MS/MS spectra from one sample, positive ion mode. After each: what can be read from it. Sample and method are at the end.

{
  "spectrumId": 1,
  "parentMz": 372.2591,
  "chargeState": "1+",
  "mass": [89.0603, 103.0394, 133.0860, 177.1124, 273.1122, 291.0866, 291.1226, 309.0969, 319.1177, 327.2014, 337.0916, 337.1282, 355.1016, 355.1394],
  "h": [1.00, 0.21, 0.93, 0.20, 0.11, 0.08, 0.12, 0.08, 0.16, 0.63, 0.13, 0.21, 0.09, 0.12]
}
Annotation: C16H38NO8+; most likely C16H34O8 as [M+NH4]+. No structure assigned. Likely class: Organooxygen compounds. Estimated probability 0.93. Observed at 3.3 min.
Ranked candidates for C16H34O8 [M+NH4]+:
- CCOCCOCCOCCOCCOCCOCCOCCO: 20%
- something else: 80%
Peak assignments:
- 327.2014 C14H31O8+ (loss of C2H7N)
- 177.1124 C8H17O4+ (loss of C8H21NO4)
- 133.0860 C6H13O3+
- 103.0394 C4H7O3+
- 89.0603 C4H9O2+

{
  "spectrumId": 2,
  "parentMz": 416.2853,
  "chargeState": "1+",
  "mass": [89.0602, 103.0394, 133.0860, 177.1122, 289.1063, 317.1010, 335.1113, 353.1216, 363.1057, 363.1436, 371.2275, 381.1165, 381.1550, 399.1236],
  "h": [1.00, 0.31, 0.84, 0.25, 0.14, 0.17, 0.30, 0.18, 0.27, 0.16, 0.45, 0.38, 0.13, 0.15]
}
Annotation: C18H42NO9+; most likely C18H38O9 as [M+NH4]+. No structure assigned. Likely class: Organooxygen compounds. Estimated probability 0.93. Observed at 3.6 min.
Peak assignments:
- 371.2275 C16H35O9+ (loss of C2H7N)
- 177.1122 C8H17O4+
- 133.0860 C6H13O3+
- 103.0394 C4H7O3+
- 89.0602 C4H9O2+

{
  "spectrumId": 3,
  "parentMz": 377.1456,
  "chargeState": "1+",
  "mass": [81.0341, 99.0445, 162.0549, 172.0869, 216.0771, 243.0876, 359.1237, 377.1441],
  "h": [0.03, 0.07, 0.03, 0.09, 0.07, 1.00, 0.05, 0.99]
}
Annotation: C17H20N4O6, [M+H]+: Riboflavin or an isomer (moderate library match). Cc1cc2nc3c(=O)[nH]c(=O)nc-3n(CC(O)C(O)C(O)CO)c2cc1C. (Organoheterocyclic compounds > Pteridines and derivatives). Observed at 3.7 min.
Peak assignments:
- 377.1441 C17H21N4O6+ (precursor)
- 216.0771 C11H10N3O2+ (loss of C6H11NO4)
- 172.0869 C10H10N3+
- 99.0445 C5H7O2+
- 81.0341 C5H5O+

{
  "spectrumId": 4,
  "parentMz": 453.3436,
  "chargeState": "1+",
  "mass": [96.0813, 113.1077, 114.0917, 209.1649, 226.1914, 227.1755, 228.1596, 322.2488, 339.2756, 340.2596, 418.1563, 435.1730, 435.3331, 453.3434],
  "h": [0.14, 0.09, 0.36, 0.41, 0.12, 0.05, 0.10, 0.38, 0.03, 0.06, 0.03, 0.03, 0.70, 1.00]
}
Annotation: Ion formula C24H45N4O4+; adduct and structure open. Likely class: Lactams. Estimated probability 0.99. Observed at 4.4 min.
Peak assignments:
- 453.3434 C24H45N4O4+ (precursor)
- 435.3331 C24H43N4O3+ (loss of H2O)
- 340.2596 C18H34N3O3+ (loss of C6H11NO)
- 339.2756 C18H35N4O2+ (loss of C6H10O2)
- 228.1596 C12H22NO3+
- 227.1755 C12H23N2O2+
- 226.1914 C12H24N3O+
- 209.1649 C12H21N2O+
- 114.0917 C6H12NO+
- 113.1077 C6H13N2+
- 96.0813 C6H10N+

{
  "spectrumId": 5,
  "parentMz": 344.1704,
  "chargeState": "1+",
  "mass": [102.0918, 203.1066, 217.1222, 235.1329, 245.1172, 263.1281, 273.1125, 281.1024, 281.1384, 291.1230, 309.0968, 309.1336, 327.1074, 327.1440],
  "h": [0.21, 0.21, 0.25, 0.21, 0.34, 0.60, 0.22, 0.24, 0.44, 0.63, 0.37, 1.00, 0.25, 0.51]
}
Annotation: Ion formula C16H26NO7+; adduct and structure open. Estimated probability 1.00. Observed at 4.7 min.
Peak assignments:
- 327.1440 C16H23O7+ (loss of NH3)
- 309.1336 C16H21O6+ (loss of H2O + NH3)
- 291.1230 C16H19O5+ (loss of 2 H2O + NH3)
- 281.1384 C15H21O5+ (loss of CH5NO2)
- 281.1024 C14H17O6+ (loss of C2H9NO)
- 273.1125 C16H17O4+ (loss of H9NO3)
- 263.1281 C15H19O4+ (loss of CH7NO3)
- 245.1172 C15H17O3+ (loss of CH9NO4)
- 235.1329 C14H19O3+ (loss of C2H7NO4)
- 217.1222 C14H17O2+ (loss of C2H9NO5)
- 203.1066 C13H15O2+ (loss of C3H11NO5)

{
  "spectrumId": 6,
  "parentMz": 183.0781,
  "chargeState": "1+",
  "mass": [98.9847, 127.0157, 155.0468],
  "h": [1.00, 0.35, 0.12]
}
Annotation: Best structure, with high confidence: Triethyl phosphate, CCOP(=O)(OCC)OCC (C6H15O4P, [M+H]+). Estimated probability 0.98. Observed at 5.3 min.
Ranked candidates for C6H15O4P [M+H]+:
- Triethyl phosphate, CCOP(=O)(OCC)OCC: 98%
- something else: 2%
Peak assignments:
- 155.0468 C4H12O4P+ (loss of C2H4)
- 127.0157 C2H8O4P+ (loss of C4H8)
- 98.9847 H4O4P+ (loss of C6H12)

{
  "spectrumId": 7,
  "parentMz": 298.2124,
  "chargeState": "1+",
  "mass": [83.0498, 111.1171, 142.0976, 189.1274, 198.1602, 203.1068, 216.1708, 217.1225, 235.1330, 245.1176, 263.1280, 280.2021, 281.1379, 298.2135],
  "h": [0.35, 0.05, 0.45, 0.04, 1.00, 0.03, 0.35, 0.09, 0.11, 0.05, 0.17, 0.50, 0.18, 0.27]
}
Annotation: Tentative composition C15H28N3O3+. Estimated probability 0.69. Observed at 5.5 min.
Peak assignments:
- 298.2135 C15H28N3O3+ (precursor)
- 280.2021 C15H26N3O2+ (loss of H2O)
- 216.1708 C10H22N3O2+ (loss of C5H6O)
- 198.1602 C10H20N3O+ (loss of C5H8O2)
- 142.0976 C6H12N3O+ (loss of C9H16O2)
- 111.1171 C8H15+ (loss of C7H13N3O3)
- 83.0498 C5H7O+

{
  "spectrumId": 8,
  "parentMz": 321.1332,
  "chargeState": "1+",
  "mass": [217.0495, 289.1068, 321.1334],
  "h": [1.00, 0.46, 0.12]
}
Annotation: C17H21O6+; most likely C17H20O6 as [M+H]+. No structure assigned. Estimated probability 0.94. Observed at 7.6 min.
Peak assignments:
- 321.1334 C17H21O6+ (precursor)
- 217.0495 C12H9O4+ (loss of C5H12O2)

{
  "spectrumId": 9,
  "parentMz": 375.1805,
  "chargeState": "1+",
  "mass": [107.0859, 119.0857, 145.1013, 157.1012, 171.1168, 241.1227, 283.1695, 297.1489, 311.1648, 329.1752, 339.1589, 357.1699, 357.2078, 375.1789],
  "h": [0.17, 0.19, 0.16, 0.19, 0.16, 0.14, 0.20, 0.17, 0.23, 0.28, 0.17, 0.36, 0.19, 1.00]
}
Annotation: Unknown. Observed at 7.7 min.

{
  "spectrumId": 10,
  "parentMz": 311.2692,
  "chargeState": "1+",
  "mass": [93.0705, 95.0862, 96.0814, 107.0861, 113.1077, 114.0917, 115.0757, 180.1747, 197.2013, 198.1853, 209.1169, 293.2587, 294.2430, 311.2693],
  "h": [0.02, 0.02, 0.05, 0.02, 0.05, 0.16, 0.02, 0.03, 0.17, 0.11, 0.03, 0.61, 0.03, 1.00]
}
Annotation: Ion formula C18H35N2O2+; adduct and structure open. Estimated probability 0.97. Observed at 7.8 min.
Ranked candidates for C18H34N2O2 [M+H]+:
- 1,8-diazacycloicosane-2,9-dione, O=C1CCCCCCCCCCCNC(=O)CCCCCN1: 43%
- something else: 57%
Peak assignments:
- 311.2693 C18H35N2O2+ (precursor)
- 294.2430 C18H32NO2+ (loss of NH3)
- 293.2587 C18H33N2O+ (loss of H2O)
- 198.1853 C12H24NO+ (loss of C6H11NO)
- 197.2013 C12H25N2+ (loss of C6H10O2)
- 180.1747 C12H22N+ (loss of C6H13NO2)
- 114.0917 C6H12NO+ (loss of C12H23NO)
- 113.1077 C6H13N2+ (loss of C12H22O2)
- 96.0814 C6H10N+

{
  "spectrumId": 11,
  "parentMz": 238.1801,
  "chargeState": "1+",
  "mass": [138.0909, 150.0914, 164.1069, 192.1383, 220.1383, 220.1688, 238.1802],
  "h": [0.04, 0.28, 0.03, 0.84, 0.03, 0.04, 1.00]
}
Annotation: Ion formula C14H24NO2+; adduct and structure open. Estimated probability 0.99. Observed at 8.0 min.
Peak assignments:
- 238.1802 C14H24NO2+ (precursor)
- 192.1383 C12H18NO+ (loss of C2H6O)
- 150.0914 C9H12NO+ (loss of C5H12O)
- 138.0909 C8H12NO+ (loss of C6H12O)

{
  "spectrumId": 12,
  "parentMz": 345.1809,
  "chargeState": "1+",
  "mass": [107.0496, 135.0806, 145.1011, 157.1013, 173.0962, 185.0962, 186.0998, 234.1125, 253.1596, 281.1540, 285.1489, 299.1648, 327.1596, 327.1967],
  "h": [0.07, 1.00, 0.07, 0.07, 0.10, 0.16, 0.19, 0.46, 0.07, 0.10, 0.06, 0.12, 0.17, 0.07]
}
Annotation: Ion formula C19H25N2O4+; adduct and structure open. Estimated probability 0.97. Observed at 8.1 min.
Peak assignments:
- 285.1489 C18H21O3+ (loss of CH4N2O)
- 253.1596 C18H21O+ (loss of CH4N2O3)
- 234.1125 C13H16NO3+ (loss of C6H9NO)
- 185.0962 C13H13O+ (loss of C6H12N2O3)
- 173.0962 C12H13O+ (loss of C7H12N2O3)
- 157.1013 C12H13+ (loss of C7H12N2O4)
- 135.0806 C9H11O+
- 107.0496 C7H7O+

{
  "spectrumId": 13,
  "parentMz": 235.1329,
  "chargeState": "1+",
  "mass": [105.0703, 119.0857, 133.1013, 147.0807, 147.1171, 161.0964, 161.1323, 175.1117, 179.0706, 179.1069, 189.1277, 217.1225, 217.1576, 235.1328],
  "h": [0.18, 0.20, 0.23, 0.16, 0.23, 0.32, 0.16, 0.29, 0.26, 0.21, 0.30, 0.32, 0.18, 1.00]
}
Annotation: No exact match. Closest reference: Eremofortin B, C=C(C)C1CC2(C)C(=CC1=O)C1OC1C(O)C2C ([M+H]+ 249.1485), shifted by -14.0157 (-CH2). Likely C14H18O3, observed as [M+H]+. The scaffold is a hypothesis. Observed at 8.5 min.
Peak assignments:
- 235.1328 C14H19O3+ (precursor)
- 217.1225 C14H17O2+ (loss of H2O)
- 189.1277 C13H17O+ (loss of CH2O2)
- 179.1069 C11H15O2+ (loss of C3H4O)
- 179.0706 C10H11O3+ (loss of C4H8)
- 175.1117 C12H15O+ (loss of C2H4O2)
- 161.1323 C12H17+ (loss of C2H2O3)
- 161.0964 C11H13O+ (loss of C3H6O2)
- 147.1171 C11H15+ (loss of C3H4O3)
- 147.0807 C10H11O+ (loss of C4H8O2)
- 133.1013 C10H13+ (loss of C4H6O3)
- 119.0857 C9H11+ (loss of C5H8O3)
- 105.0703 C8H9+ (loss of C6H10O3)

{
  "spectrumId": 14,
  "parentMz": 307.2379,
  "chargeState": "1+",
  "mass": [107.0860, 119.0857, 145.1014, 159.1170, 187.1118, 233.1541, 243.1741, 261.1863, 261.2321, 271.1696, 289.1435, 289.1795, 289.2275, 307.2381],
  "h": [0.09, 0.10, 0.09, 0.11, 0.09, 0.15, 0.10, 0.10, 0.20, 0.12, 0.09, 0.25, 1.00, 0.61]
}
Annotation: Ion formula C18H31N2O2+; adduct and structure open. Estimated probability 1.00. Observed at 8.6 min.
Peak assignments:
- 307.2381 C18H31N2O2+ (precursor)
- 289.2275 C18H29N2O+ (loss of H2O)
- 261.1863 C17H25O2+ (loss of CH6N2)
- 233.1541 C15H21O2+ (loss of C3H10N2)
- 159.1170 C12H15+ (loss of C6H16N2O2)
- 119.0857 C9H11+ (loss of C9H20N2O2)
- 107.0860 C8H11+

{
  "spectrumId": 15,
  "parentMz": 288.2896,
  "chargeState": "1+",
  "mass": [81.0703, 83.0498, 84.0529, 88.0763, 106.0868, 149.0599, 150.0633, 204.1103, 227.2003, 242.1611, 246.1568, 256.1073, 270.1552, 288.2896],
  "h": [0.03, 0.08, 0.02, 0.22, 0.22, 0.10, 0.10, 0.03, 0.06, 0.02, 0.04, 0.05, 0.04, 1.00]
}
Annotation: Ion formula C17H38NO2+; adduct and structure open. Estimated probability 1.00. Observed at 9.2 min.
Peak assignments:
- 288.2896 C17H38NO2+ (precursor)
- 83.0498 C5H7O+
- 81.0703 C6H9+

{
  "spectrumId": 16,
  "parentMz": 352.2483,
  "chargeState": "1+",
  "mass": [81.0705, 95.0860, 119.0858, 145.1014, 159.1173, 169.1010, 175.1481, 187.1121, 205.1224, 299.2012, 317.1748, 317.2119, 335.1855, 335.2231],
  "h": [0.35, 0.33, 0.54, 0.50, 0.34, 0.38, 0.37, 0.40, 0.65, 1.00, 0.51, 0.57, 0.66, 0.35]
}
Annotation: C20H34NO4+; most likely C20H30O4 as [M+NH4]+. No structure assigned. Estimated probability 0.97. Observed at 9.3 min.
Peak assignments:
- 335.2231 C20H31O4+ (loss of NH3)
- 317.2119 C20H29O3+ (loss of H2O + NH3)
- 299.2012 C20H27O2+ (loss of 2 H2O + NH3)
- 205.1224 C13H17O2+ (loss of C7H17NO2)
- 187.1121 C13H15O+ (loss of C7H19NO3)
- 175.1481 C13H19+ (loss of C7H15NO4)
- 169.1010 C13H13+ (loss of C7H21NO4)
- 159.1173 C12H15+ (loss of C8H19NO4)
- 119.0858 C9H11+
- 95.0860 C7H11+
- 81.0705 C6H9+

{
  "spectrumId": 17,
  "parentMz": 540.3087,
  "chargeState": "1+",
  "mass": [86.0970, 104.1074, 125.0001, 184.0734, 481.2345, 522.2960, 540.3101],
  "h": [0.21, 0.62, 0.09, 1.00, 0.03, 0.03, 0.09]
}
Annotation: Ion formula C28H47NO7P+; adduct and structure open. Estimated probability 1.00. Observed at 9.8 min.
Peak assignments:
- 540.3101 C28H47NO7P+ (precursor)
- 184.0734 C5H15NO4P+
- 125.0001 C2H6O4P+
- 104.1074 C5H14NO+
- 86.0970 C5H12N+

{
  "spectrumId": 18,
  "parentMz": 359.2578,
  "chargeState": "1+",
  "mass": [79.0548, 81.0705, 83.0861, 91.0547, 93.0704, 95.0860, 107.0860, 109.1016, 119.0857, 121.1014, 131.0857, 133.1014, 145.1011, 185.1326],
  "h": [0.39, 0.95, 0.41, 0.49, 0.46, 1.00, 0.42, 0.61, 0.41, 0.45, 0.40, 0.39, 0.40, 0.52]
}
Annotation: Level 3: related to the [M+H]+ ion of 9-hydroxy-1,4a-dimethyl-7-propan-2-yl-2,3,4,9,10,10a-hexahydrophenanthrene-1-carboxylic acid, CC(C)c1ccc2c(c1)C(O)CC1C(C)(C(=O)O)CCCC21C, with +C3H6 (+42.0470 Da). So [M+H]+ of C23H34O3. Treat the relationship as a lead only. Observed at 9.9 min.
Peak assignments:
- 185.1326 C14H17+ (loss of C9H18O3)
- 133.1014 C10H13+
- 131.0857 C10H11+
- 121.1014 C9H13+
- 119.0857 C9H11+
- 109.1016 C8H13+
- 107.0860 C8H11+
- 95.0860 C7H11+
- 93.0704 C7H9+
- 91.0547 C7H7+
- 81.0705 C6H9+
- 79.0548 C6H7+

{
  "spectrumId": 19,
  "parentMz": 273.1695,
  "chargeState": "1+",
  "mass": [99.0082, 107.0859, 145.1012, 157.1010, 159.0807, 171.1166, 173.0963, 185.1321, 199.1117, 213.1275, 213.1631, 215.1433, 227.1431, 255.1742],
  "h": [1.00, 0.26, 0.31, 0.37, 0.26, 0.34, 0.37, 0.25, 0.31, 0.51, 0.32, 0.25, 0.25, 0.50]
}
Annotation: C14H25O5+; most likely C14H24O5 as [M+H]+. No structure assigned. Estimated probability 0.90. Observed at 10.1 min.
Peak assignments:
- 173.0963 C12H13O+ (loss of C2H12O4)
- 171.1166 C13H15+ (loss of CH10O5)
- 159.0807 C11H11O+ (loss of C3H14O4)
- 157.1010 C12H13+ (loss of C2H12O5)
- 107.0859 C8H11+ (loss of C6H14O5)
- 99.0082 C4H3O3+ (loss of C10H22O2)

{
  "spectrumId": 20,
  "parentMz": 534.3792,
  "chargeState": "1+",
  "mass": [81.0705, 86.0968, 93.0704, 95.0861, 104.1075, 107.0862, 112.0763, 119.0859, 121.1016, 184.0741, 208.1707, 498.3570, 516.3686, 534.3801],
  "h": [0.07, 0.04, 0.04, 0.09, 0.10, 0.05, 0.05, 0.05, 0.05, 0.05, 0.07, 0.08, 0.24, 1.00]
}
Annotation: Ion formula C31H52NO6+; adduct and structure open. Estimated probability 0.97. Observed at 10.5 min.
Peak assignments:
- 534.3801 C31H52NO6+ (precursor)
- 516.3686 C31H50NO5+ (loss of H2O)
- 208.1707 C13H22NO+
- 184.0741 C9H12O4+•
- 121.1016 C9H13+
- 119.0859 C9H11+
- 112.0763 C6H10NO+
- 107.0862 C8H11+
- 104.1075 C5H14NO+
- 95.0861 C7H11+
- 93.0704 C7H9+
- 86.0968 C5H12N+
- 81.0705 C6H9+

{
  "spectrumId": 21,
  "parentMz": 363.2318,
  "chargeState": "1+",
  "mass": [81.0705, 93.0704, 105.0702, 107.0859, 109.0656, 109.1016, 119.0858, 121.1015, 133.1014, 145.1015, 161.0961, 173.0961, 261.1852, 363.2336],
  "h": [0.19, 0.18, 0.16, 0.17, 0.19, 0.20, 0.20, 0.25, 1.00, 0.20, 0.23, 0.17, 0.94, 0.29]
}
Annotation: Tentative composition C25H31O2+. Estimated probability 0.61. Observed at 10.7 min.
Peak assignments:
- 363.2336 C25H31O2+ (precursor)
- 261.1852 C17H25O2+ (loss of C8H6)
- 173.0961 C12H13O+ (loss of C13H18O)
- 161.0961 C11H13O+
- 133.1014 C10H13+
- 121.1015 C9H13+
- 119.0858 C9H11+
- 109.1016 C8H13+
- 109.0656 C7H9O+
- 107.0859 C8H11+
- 105.0702 C8H9+
- 93.0704 C7H9+
- 81.0705 C6H9+

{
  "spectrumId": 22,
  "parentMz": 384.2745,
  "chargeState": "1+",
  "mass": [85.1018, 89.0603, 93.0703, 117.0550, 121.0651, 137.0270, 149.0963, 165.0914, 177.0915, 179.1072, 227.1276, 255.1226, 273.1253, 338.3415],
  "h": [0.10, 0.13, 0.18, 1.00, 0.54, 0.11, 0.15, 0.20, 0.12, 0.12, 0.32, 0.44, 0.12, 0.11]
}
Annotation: C21H38NO5+; most likely C21H34O5 as [M+NH4]+. No structure assigned. Estimated probability 0.94. Observed at 10.8 min.
Peak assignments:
- 255.1226 C13H19O5+ (loss of C8H19N)
- 227.1276 C12H19O4+ (loss of C9H19NO)
- 179.1072 C11H15O2+
- 177.0915 C11H13O2+
- 165.0914 C10H13O2+
- 149.0963 C10H13O+
- 121.0651 C8H9O+
- 117.0550 C5H9O3+
- 93.0703 C7H9+
- 85.1018 C6H13+

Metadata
Source given for the study: environmental samples
Acquired on: Q Exactive
Preparation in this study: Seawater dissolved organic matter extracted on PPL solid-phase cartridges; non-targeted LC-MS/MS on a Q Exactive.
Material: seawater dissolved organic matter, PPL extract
Extract: PPL solid-phase extraction
Setting: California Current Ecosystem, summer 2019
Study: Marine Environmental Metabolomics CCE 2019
